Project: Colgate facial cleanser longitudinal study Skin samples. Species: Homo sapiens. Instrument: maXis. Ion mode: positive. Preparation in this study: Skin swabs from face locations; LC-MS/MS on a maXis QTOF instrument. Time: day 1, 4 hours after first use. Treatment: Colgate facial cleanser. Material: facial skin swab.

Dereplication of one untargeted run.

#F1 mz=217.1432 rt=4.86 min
m/z 91.0544: 3
m/z 97.0975: 6
m/z 107.0855: 9 "C8H11+"
m/z 111.0779: 4
m/z 125.0956: 8 "C8H13O+"
m/z 139.0755: 4 "C8H11O2+"
m/z 150.9859: 3
m/z 157.0901: 4
m/z 159.1377: 3
m/z 172.0759: 2
m/z 173.0810: 3
m/z 185.1146: 3
m/z 189.1112: 18 "C9H17O4+"
m/z 199.1735: 3
m/z 201.1509: 3
m/z 203.1268: 100 "C10H19O4+"
m/z 204.1336: 16
m/z 217.1416: 8 "C11H21O4+ precursor"
Assignment: Ion C11H21O4+, likely [M+H]+ of C11H20O4; structure open.
Ranked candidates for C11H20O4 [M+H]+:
  Dimethyl azelate, COC(=O)CCCCCCCC(=O)OC (0.41)
  Undecanedioic acid, O=C(O)CCCCCCCCCC(=O)O (0.06)
  10-Methoxy-10-oxodecanoic acid, COC(=O)CCCCCCCCC(=O)O (0.04)
  none of these (0.49)

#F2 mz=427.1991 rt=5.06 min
m/z 89.0591: 5 "C4H9O2+"
m/z 99.1172: 2
m/z 107.0691: 26 "C4H11O3+"
m/z 143.0337: 13 "C6H7O4+"
m/z 144.0357: 7
m/z 145.0500: 16 "C6H9O4+"
m/z 146.0516: 4
m/z 225.0058: 100 "C6H9O7S+"
m/z 226.0090: 5
m/z 227.0035: 4
m/z 247.2257: 11 "C14H31O3+"
m/z 251.0208: 3
m/z 269.0327: 6 "C8H13O8S+"
m/z 287.0419: 54 "C8H15O9S+"
m/z 288.0446: 7
m/z 289.0402: 3
m/z 365.1320: 3
m/z 427.1932: 9
Assignment: Ion C18H35O9S+, likely [M+H]+ of C18H34O9S; structure open. Likely class: Fatty Acyls.
Ranked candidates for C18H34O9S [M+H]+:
  CCCCCCCCCCOCCOCCOC(=O)CC(C(=O)O)S(=O)(=O)O (in silico) (0.09)
  CCCCCCCCCCOCCOCCOC(=O)C(CC(=O)O)S(=O)(=O)O (in silico) (0.09)
  none of these (0.82)

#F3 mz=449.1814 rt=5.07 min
m/z 105.0736: 5 "C5H13S+"
m/z 109.0989: 5
m/z 159.0898: 4
m/z 165.0107: 4
m/z 177.0897: 6 "C11H13O2+"
m/z 213.1270: 5
m/z 269.1581: 5
m/z 269.2071: 20 "C14H30NaO3+"
m/z 277.2262: 4
m/z 323.2152: 7
m/z 351.2141: 100 "C18H32NaO5+"
m/z 352.2129: 21
m/z 353.2202: 5
m/z 370.2510: 7
m/z 379.1866: 5
m/z 447.2325: 4
m/z 447.2717: 8
m/z 449.1791: 57 "C18H34NaO9S+ precursor"
Assignment: Ion C18H34NaO9S+, likely [M+Na]+ of C18H34O9S; structure open. Likely class: Fatty Acyls. Another ion of the same compound would help confirm this.

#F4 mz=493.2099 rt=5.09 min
m/z 89.0553: 3
m/z 118.0865: 4
m/z 137.0578: 3
m/z 159.1150: 3
m/z 175.1528: 3
m/z 181.1203: 3
m/z 209.1531: 3
m/z 227.1367: 3
m/z 313.2327: 36 "C16H34NaO4+"
m/z 314.2399: 3
m/z 367.2505: 4
m/z 395.2396: 100 "C20H36NaO6+"
m/z 395.4432: 2
m/z 396.2436: 15
m/z 413.2513: 6 "C20H38NaO7+"
m/z 414.2264: 3
m/z 459.3314: 3
m/z 493.2101: 64 "C20H38NaO10S+ precursor"
Assignment: Ion C20H38NaO10S+, likely [M+Na]+ of C20H38O10S; structure open.

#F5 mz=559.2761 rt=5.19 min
m/z 89.0572: 19
m/z 133.0861: 26 "C6H13O3+"
m/z 143.0338: 28 "C6H7O4+"
m/z 145.0461: 18
m/z 177.1129: 22 "C8H17O4+"
m/z 179.0043: 15
m/z 195.1218: 13 "C8H19O5+"
m/z 225.0060: 100 "C6H9O7S+"
m/z 229.2147: 22 "C14H29O2+"
m/z 239.1463: 35
m/z 269.0337: 14 "C8H13O8S+"
m/z 273.2439: 15 "C16H33O3+"
m/z 335.2824: 37
m/z 379.3051: 45 "C20H43O6+"
m/z 401.1069: 17 "C14H25O11S+"
m/z 419.1221: 58 "C14H27O12S+"
m/z 420.1223: 20
m/z 559.2753: 22 "C24H47O12S+ precursor"
Assignment: Ion C24H47O12S+, likely [M+H]+ of C24H46O12S; structure open. Likely class: Fatty Acyls.
Ranked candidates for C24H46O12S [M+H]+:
  CCCCCCCCCCOCCOCCOCCOCCOCCOC(=O)CC(C(=O)O)S(=O)(=O)O (in silico) (0.10)
  CCCCCCCCCCOCCOCCOCCOCCOCCOC(=O)C(CC(=O)O)S(=O)(=O)O (in silico) (0.04)
  none of these (0.86)

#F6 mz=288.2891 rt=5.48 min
m/z 115.0421: 6
m/z 125.0560: 4
m/z 159.1145: 5
m/z 167.1449: 5
m/z 169.1567: 7
m/z 172.1115: 4
m/z 183.1005: 4
m/z 203.1797: 4
m/z 216.1837: 4
m/z 226.2107: 4
m/z 240.2671: 6 "C16H34N+"
m/z 242.1918: 7
m/z 243.1969: 4
m/z 252.2551: 4
m/z 269.2100: 20
m/z 270.2789: 56 "C17H36NO+"
m/z 271.2805: 9
m/z 288.2913: 100 "C17H38NO2+ precursor"
Assignment: Ion formula C17H38NO2+; adduct and structure open.

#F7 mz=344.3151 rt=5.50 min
m/z 106.0362: 5
m/z 163.0748: 16
m/z 203.1318: 5
m/z 225.2130: 10
m/z 240.2297: 24 "C15H30NO+"
m/z 253.2141: 5
m/z 266.1819: 7
m/z 276.2742: 7
m/z 278.2852: 39 "C19H36N+"
m/z 288.2745: 5
m/z 290.2794: 4
m/z 306.2807: 6
m/z 308.2946: 100 "C20H38NO+"
m/z 309.2982: 29
m/z 326.3019: 35 "C20H40NO2+"
m/z 327.2500: 4
m/z 327.3033: 8
m/z 344.3150: 43 "C20H42NO3+ precursor"
Assignment: Ion C20H42NO3+, likely [M+H]+ of C20H41NO3; structure open.

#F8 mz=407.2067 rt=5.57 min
m/z 327.2501: 100 "C17H36NaO4+"
m/z 328.2516: 21
m/z 329.2581: 2
m/z 407.2065: 18 "C17H36NaO7S+ precursor"
Assignment: Ion C17H36NaO7S+, likely [M+Na]+ of C17H36O7S; structure open. Likely class: Organic sulfuric acids and derivatives.
Ranked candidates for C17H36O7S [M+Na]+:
  2-[2-(2-undecoxyethoxy)ethoxy]ethyl hydrogen sulfate, CCCCCCCCCCCOCCOCCOCCOS(=O)(=O)O (0.46)
  none of these (0.54)

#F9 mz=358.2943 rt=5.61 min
m/z 86.0584: 1
m/z 104.0699: 35 "C4H10NO2+"
m/z 105.0744: 1
m/z 121.0998: 1
m/z 122.0797: 4 "C4H12NO3+"
m/z 340.2817: 4 "C20H38NO3+"
m/z 341.2832: 1
m/z 358.2944: 100 "C20H40NO4+ precursor"
Assignment: Ion formula C20H40NO4+; adduct and structure open. Likely class: Fatty Acyls.

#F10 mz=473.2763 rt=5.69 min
m/z 89.0601: 2
m/z 133.0863: 6 "C6H13O3+"
m/z 177.1119: 5 "C8H17O4+"
m/z 239.1483: 15 "C10H23O6+"
m/z 243.2317: 5 "C15H31O2+"
m/z 287.2582: 3
m/z 393.3206: 100 "C21H45O6+"
m/z 394.3239: 20
m/z 395.3258: 3
m/z 473.2716: 9 "C21H45O9S+ precursor"
Assignment: Ion C21H45O9S+, likely [M+H]+ of C21H44O9S; structure open. Likely class: Organic sulfuric acids and derivatives.
Ranked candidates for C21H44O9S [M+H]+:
  CCCCCCCCCCCOCCOCCOCCOCCOCCOS(=O)(=O)O (in silico) (0.20)
  none of these (0.80)

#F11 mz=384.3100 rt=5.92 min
m/z 104.0695: 27 "C4H10NO2+"
m/z 105.0702: 2
m/z 122.0820: 2 "C4H12NO3+"
m/z 125.1310: 1 "C9H17+"
m/z 133.0645: 8 "C9H9O+"
m/z 139.0757: 1
m/z 140.0811: 1
m/z 147.0753: 2
m/z 167.1070: 1
m/z 175.0719: 1
m/z 181.1305: 1
m/z 203.1398: 1
m/z 237.2142: 2
m/z 251.1318: 7
m/z 275.1991: 1
m/z 326.0259: 1
m/z 366.3022: 6 "C22H40NO3+"
m/z 384.3112: 100 "C22H42NO4+ precursor"
Assignment: Ion formula C22H42NO4+; adduct and structure open.

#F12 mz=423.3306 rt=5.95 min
m/z 85.1018: 5 "C6H13+"
m/z 87.0454: 4
m/z 89.0578: 14
m/z 107.0671: 5
m/z 117.0909: 4 "C6H13O2+"
m/z 133.0865: 40 "C6H13O3+"
m/z 141.1607: 10
m/z 173.1580: 3
m/z 177.1124: 41 "C8H17O4+"
m/z 185.1872: 4
m/z 221.1407: 8
m/z 229.2156: 24 "C14H29O2+"
m/z 239.1457: 8
m/z 273.2416: 9 "C16H33O3+"
m/z 283.1766: 42 "C12H27O7+"
m/z 284.1760: 4
m/z 317.2679: 4 "C18H37O4+"
m/z 423.3331: 100 "C22H47O7+ precursor"
Assignment: Ion C22H47O7+, likely [M+H]+ of C22H46O7; structure open. Likely class: Organooxygen compounds.
Ranked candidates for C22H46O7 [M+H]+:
  CCCCCCCCCCOCCOCCOCCOCCOCCOCCO (0.47)
  CC(C)CCCCCCCOCCOCCOCCOCCOCCOCCO (0.04)
  CCCCCC(CCC)COCCOCCOCCOCCOCCOCCO (0.04)
  none of these (0.45)

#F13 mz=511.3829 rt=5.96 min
m/z 85.1021: 5 "C6H13+"
m/z 89.0568: 16
m/z 133.0856: 61 "C6H13O3+"
m/z 151.1075: 5
m/z 177.1124: 45 "C8H17O4+"
m/z 221.1375: 12 "C10H21O5+"
m/z 229.2131: 20
m/z 265.1599: 8
m/z 273.2427: 31 "C16H33O3+"
m/z 283.1779: 8
m/z 309.1880: 6 "C14H29O7+"
m/z 309.2054: 5
m/z 317.2746: 9
m/z 371.2280: 30 "C16H35O9+"
m/z 372.2390: 6
m/z 423.3295: 8 "C22H47O7+"
m/z 429.3286: 9
m/z 511.3844: 100 "C26H55O9+ precursor"
Assignment: Ion C26H55O9+, likely [M+H]+ of C26H54O9; structure open. Likely class: Organooxygen compounds.
Ranked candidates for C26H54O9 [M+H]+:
  CCCCCCCCCCOCCOCCOCCOCCOCCOCCOCCOCCO (0.26)
  none of these (0.74)

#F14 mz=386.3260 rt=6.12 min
m/z 104.0697: 38 "C4H10NO2+"
m/z 122.0779: 3
m/z 141.1304: 1
m/z 175.1275: 1
m/z 185.1198: 1
m/z 265.2125: 2
m/z 265.2556: 1
m/z 269.2477: 2 "C17H33O2+"
m/z 271.2128: 1
m/z 278.2334: 1
m/z 282.2291: 1
m/z 362.1750: 1
m/z 367.2342: 1
m/z 368.2440: 1
m/z 368.3160: 5 "C22H42NO3+"
m/z 369.2401: 1
m/z 384.3178: 1
m/z 386.3245: 100 "C22H44NO4+ precursor"
Assignment: Ion formula C22H44NO4+; adduct and structure open.

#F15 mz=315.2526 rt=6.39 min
m/z 93.0548: 12 "C3H9O3+"
m/z 95.0852: 10 "C7H11+"
m/z 97.0988: 7
m/z 109.1023: 18
m/z 121.1009: 10 "C9H13+"
m/z 123.1186: 14
m/z 132.1030: 10
m/z 135.1137: 17
m/z 149.0597: 20
m/z 149.1330: 13 "C11H17+"
m/z 205.1936: 43 "C15H25+"
m/z 206.2030: 8
m/z 223.2045: 100 "C15H27O+"
m/z 224.2086: 12
m/z 241.2161: 33 "C15H29O2+"
m/z 297.2400: 46 "C18H33O3+"
m/z 298.2435: 15
m/z 315.2486: 44 "C18H35O4+ precursor"
Assignment: Ion C18H35O4+, likely [M+H]+ of C18H34O4; structure open. Likely class: Glycerolipids.

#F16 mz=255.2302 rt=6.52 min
m/z 95.0860: 20 "C7H11+"
m/z 97.0990: 11
m/z 109.1052: 13
m/z 139.1113: 14 "C9H15O+"
m/z 179.1792: 10 "C13H23+"
m/z 191.1753: 10
m/z 195.1719: 12
m/z 197.1875: 17
m/z 205.1949: 15 "C15H25+"
m/z 206.2005: 10
m/z 214.2177: 12
m/z 215.2004: 100 "C13H27O2+"
m/z 219.2102: 19 "C16H27+"
m/z 223.2073: 10
m/z 235.2409: 9
m/z 237.2174: 12
m/z 251.0225: 10
m/z 255.2280: 41
Assignment: Ion formula C16H31O2+; adduct and structure open.

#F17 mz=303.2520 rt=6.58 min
m/z 75.0435: 3 "C3H7O2+"
m/z 95.0857: 12 "C7H11+"
m/z 107.0850: 3
m/z 109.1005: 12 "C8H13+"
m/z 111.1160: 4 "C8H15+"
m/z 123.1161: 2 "C9H15+"
m/z 137.1300: 6
m/z 151.1482: 2
m/z 173.1351: 3
m/z 193.1968: 6
m/z 211.2056: 99 "C14H27O+"
m/z 212.2089: 22
m/z 229.2201: 9
m/z 255.2168: 3
m/z 284.9783: 2
m/z 285.2413: 100 "C17H33O3+"
m/z 286.2444: 15
m/z 303.2530: 8 "C17H35O4+ precursor"
Assignment: [M+H]+ of MG 14:0, C17H34O4; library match, given at the level the spectrum supports. Branching and the place of the chain on the backbone are not determined. Belongs to monoacylglycerol.

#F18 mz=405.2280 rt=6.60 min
m/z 325.2708: 100 "C18H38NaO3+"
m/z 326.2749: 16
m/z 405.2257: 15 "C18H38NaO6S+ precursor"
Assignment: Ion C18H38NaO6S+, likely [M+Na]+ of C18H38O6S; structure open. Likely class: Organic sulfuric acids and derivatives.
Ranked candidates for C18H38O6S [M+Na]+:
  2-(2-tetradecoxyethoxy)ethyl hydrogen sulfate, CCCCCCCCCCCCCCOCCOCCOS(=O)(=O)O (0.43)
  none of these (0.57)

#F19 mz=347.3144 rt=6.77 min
m/z 85.1031: 7
m/z 89.0566: 17
m/z 97.1016: 8 "C7H13+"
m/z 99.1139: 5
m/z 107.0709: 5 "C4H11O3+"
m/z 113.0573: 5
m/z 113.1354: 5
m/z 121.1010: 7 "C9H13+"
m/z 133.0848: 36
m/z 134.0875: 6
m/z 151.0963: 100 "C6H15O4+"
m/z 152.1009: 8
m/z 197.2236: 9
m/z 237.2183: 12
m/z 269.2454: 12 "C17H33O2+"
m/z 285.2900: 5
m/z 311.2573: 10
m/z 347.3166: 53 "C20H43O4+ precursor"
Assignment: Ion C20H43O4+, likely [M+H]+ of C20H42O4; structure open. Likely class: Organooxygen compounds.
Ranked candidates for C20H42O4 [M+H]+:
  2-[2-(2-tetradecoxyethoxy)ethoxy]ethanol, CCCCCCCCCCCCCCOCCOCCOCCO (0.38)
  2-[2-(2-tetradecan-7-yloxyethoxy)ethoxy]ethanol, CCCCCCCC(CCCCCC)OCCOCCOCCO (0.04)
  none of these (0.58)

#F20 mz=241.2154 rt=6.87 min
m/z 95.0850: 10 "C7H11+"
m/z 97.0636: 8 "C6H9O+"
m/z 115.0745: 8 "C6H11O2+"
m/z 121.0995: 9
m/z 125.0964: 14 "C8H13O+"
m/z 129.0898: 8 "C7H13O2+"
m/z 135.1170: 8
m/z 143.1067: 8 "C8H15O2+"
m/z 149.1328: 13
m/z 153.1255: 8
m/z 167.1427: 14 "C11H19O+"
m/z 171.1369: 15 "C10H19O2+"
m/z 185.1517: 12 "C11H21O2+"
m/z 205.1948: 66 "C15H25+"
m/z 206.1985: 13
m/z 223.2057: 100 "C15H27O+"
m/z 224.2096: 16
m/z 241.2158: 60 "C15H29O2+ precursor"
Assignment: Ion C15H29O2+, likely [M+H]+ of C15H28O2; structure open.

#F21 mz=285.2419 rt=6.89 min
m/z 95.0847: 20 "C7H11+"
m/z 107.0843: 22 "C8H11+"
m/z 111.1167: 25 "C8H15+"
m/z 123.1164: 17 "C9H15+"
m/z 165.1238: 17
m/z 183.1388: 19 "C11H19O2+"
m/z 205.1948: 15 "C15H25+"
m/z 223.2050: 35 "C15H27O+"
m/z 225.2195: 17 "C15H29O+"
m/z 235.2031: 26 "C16H27O+"
m/z 237.2213: 18 "C16H29O+"
m/z 239.2003: 35 "C15H27O2+"
m/z 253.2176: 100 "C16H29O2+"
m/z 254.2201: 25
m/z 257.2106: 29 "C15H29O3+"
m/z 269.2484: 51
m/z 271.2288: 17
m/z 285.2424: 72 "C17H33O3+ precursor"
Assignment: Ion formula C17H33O3+; adduct and structure open.

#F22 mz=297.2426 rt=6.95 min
m/z 95.0832: 15
m/z 99.0779: 24
m/z 109.0975: 11
m/z 119.0849: 18 "C9H11+"
m/z 135.1140: 32
m/z 153.1227: 15
m/z 179.1382: 10
m/z 215.1719: 13
m/z 217.1966: 10
m/z 233.1885: 27 "C16H25O+"
m/z 247.2074: 12
m/z 248.2064: 17
m/z 251.1985: 100 "C16H27O2+"
m/z 252.1979: 22
m/z 265.2164: 39 "C17H29O2+"
m/z 266.2177: 12
m/z 279.2304: 12 "C18H31O2+"
m/z 297.2398: 61 "C18H33O3+ precursor"
Assignment: Ion formula C18H33O3+; adduct and structure open.

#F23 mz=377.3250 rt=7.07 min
m/z 89.0590: 18
m/z 99.1151: 3
m/z 107.0715: 5
m/z 113.1318: 7 "C8H17+"
m/z 133.0843: 24
m/z 134.0914: 2
m/z 141.1618: 2
m/z 151.1478: 3 "C11H19+"
m/z 177.1131: 9
m/z 183.2086: 6
m/z 195.1220: 78 "C8H19O5+"
m/z 196.1272: 4
m/z 197.1250: 4
m/z 243.1768: 2
m/z 271.2646: 5 "C17H35O2+"
m/z 319.2422: 3
m/z 333.3041: 3
m/z 377.3238: 100 "C21H45O5+ precursor"
Assignment: Ion C21H45O5+, likely [M+H]+ of C21H44O5; structure open. Likely class: Organooxygen compounds.
Ranked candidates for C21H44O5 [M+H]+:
  2-[2-[2-(2-tridecoxyethoxy)ethoxy]ethoxy]ethanol, CCCCCCCCCCCCCOCCOCCOCCOCCO (0.43)
  2-[2-[2-[2-(11-methyldodecoxy)ethoxy]ethoxy]ethoxy]ethanol, CC(C)CCCCCCCCCCOCCOCCOCCOCCO (0.05)
  none of these (0.52)

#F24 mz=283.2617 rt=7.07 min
m/z 95.0861: 19 "C7H11+"
m/z 97.0646: 20 "C6H9O+"
m/z 123.1170: 36 "C9H15+"
m/z 125.0960: 19 "C8H13O+"
m/z 133.1035: 14
m/z 137.1317: 14 "C10H17+"
m/z 143.1072: 12 "C8H15O2+"
m/z 149.1326: 15 "C11H17+"
m/z 163.1495: 24
m/z 167.1419: 16 "C11H19O+"
m/z 219.2094: 44 "C16H27+"
m/z 233.2269: 27 "C17H29+"
m/z 237.2205: 68 "C16H29O+"
m/z 251.2066: 18
m/z 251.2342: 43 "C17H31O+"
m/z 253.2084: 15
m/z 271.2382: 12
m/z 283.2623: 100 "C18H35O2+ precursor"
Assignment: Ion formula C18H35O2+; adduct and structure open. Likely class: Fatty Acyls.

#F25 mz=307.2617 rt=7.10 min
m/z 81.0726: 6
m/z 95.0855: 21 "C7H11+"
m/z 109.0997: 19 "C8H13+"
m/z 111.0827: 6
m/z 123.1153: 19 "C9H15+"
m/z 133.0984: 7
m/z 137.1302: 9
m/z 149.1319: 6 "C11H17+"
m/z 151.1455: 9
m/z 159.1146: 7
m/z 177.1266: 9 "C12H17O+"
m/z 223.1788: 5
m/z 243.2102: 10 "C18H27+"
m/z 261.2197: 25 "C18H29O+"
m/z 277.2158: 25 "C18H29O2+"
m/z 289.2782: 6
m/z 305.2510: 11
m/z 307.2614: 100 "C20H35O2+ precursor"
Assignment: Ion formula C20H35O2+; adduct and structure open. Likely class: Fatty Acyls.

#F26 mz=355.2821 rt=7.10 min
m/z 109.1017: 2 "C8H13+"
m/z 123.1131: 1
m/z 149.1323: 1 "C11H17+"
m/z 163.1500: 1
m/z 175.1457: 2
m/z 179.1787: 2 "C13H23+"
m/z 180.1817: 1
m/z 245.2255: 10 "C18H29+"
m/z 246.2309: 2
m/z 263.2356: 15 "C18H31O+"
m/z 264.2397: 3
m/z 281.2471: 1 "C18H33O2+"
m/z 295.2218: 1
m/z 331.3048: 2
m/z 337.2646: 2
m/z 353.2176: 1
m/z 353.2660: 12
m/z 355.2815: 100 "C21H39O4+ precursor"
Assignment: Ion formula C21H39O4+; adduct and structure open.

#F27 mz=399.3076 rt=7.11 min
m/z 86.1040: 2
m/z 89.0591: 3
m/z 99.1182: 1
m/z 105.0684: 2
m/z 107.0700: 41 "C4H11O3+"
m/z 124.9871: 1
m/z 157.1011: 1
m/z 161.1261: 1
m/z 187.0254: 9
m/z 188.0261: 3
m/z 189.0363: 1
m/z 226.2196: 1
m/z 245.1662: 2
m/z 291.2007: 2
m/z 317.3028: 5 "C19H41O3+"
m/z 318.2904: 2
m/z 371.2251: 1
m/z 399.3063: 100 "C21H44NaO5+ precursor"
Assignment: Ion C21H44NaO5+, likely [M+Na]+ of C21H44O5; structure open. Another ion of the same compound would help confirm this.

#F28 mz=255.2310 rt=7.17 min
m/z 97.1005: 9 "C7H13+"
m/z 111.0796: 8 "C7H11O+"
m/z 125.0964: 8 "C8H13O+"
m/z 129.0919: 9 "C7H13O2+"
m/z 135.1176: 9 "C10H15+"
m/z 139.1122: 9 "C9H15O+"
m/z 143.1077: 10
m/z 153.1258: 10 "C10H17O+"
m/z 163.1470: 11
m/z 167.1415: 10 "C11H19O+"
m/z 171.1387: 14 "C10H19O2+"
m/z 185.1539: 11 "C11H21O2+"
m/z 199.1693: 10 "C12H23O2+"
m/z 219.2106: 63 "C16H27+"
m/z 220.2139: 9
m/z 237.2212: 100 "C16H29O+"
m/z 238.2243: 12
m/z 255.2313: 52 "C16H31O2+ precursor"
Assignment: Tentative: FA 16:1 (C16H30O2, [M+H]+). The chain is known only by its carbons and double bonds. Class: fatty acid.

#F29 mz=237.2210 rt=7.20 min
m/z 81.0703: 2 "C6H9+"
m/z 93.0695: 3 "C7H9+"
m/z 95.0850: 10 "C7H11+"
m/z 97.1031: 4
m/z 108.0849: 2
m/z 112.0868: 4
m/z 112.1214: 2
m/z 113.0960: 3 "C7H13O+"
m/z 123.1166: 4 "C9H15+"
m/z 137.1369: 3
m/z 153.1284: 2
m/z 155.1812: 3
m/z 163.0779: 3
m/z 163.1463: 6
m/z 177.1627: 2 "C13H21+"
m/z 219.2120: 29 "C16H27+"
m/z 220.2144: 7
m/z 237.2199: 100 "C16H29O+ precursor"
Assignment: Ion formula C16H29O+; adduct and structure open. Possibly formed in the source.
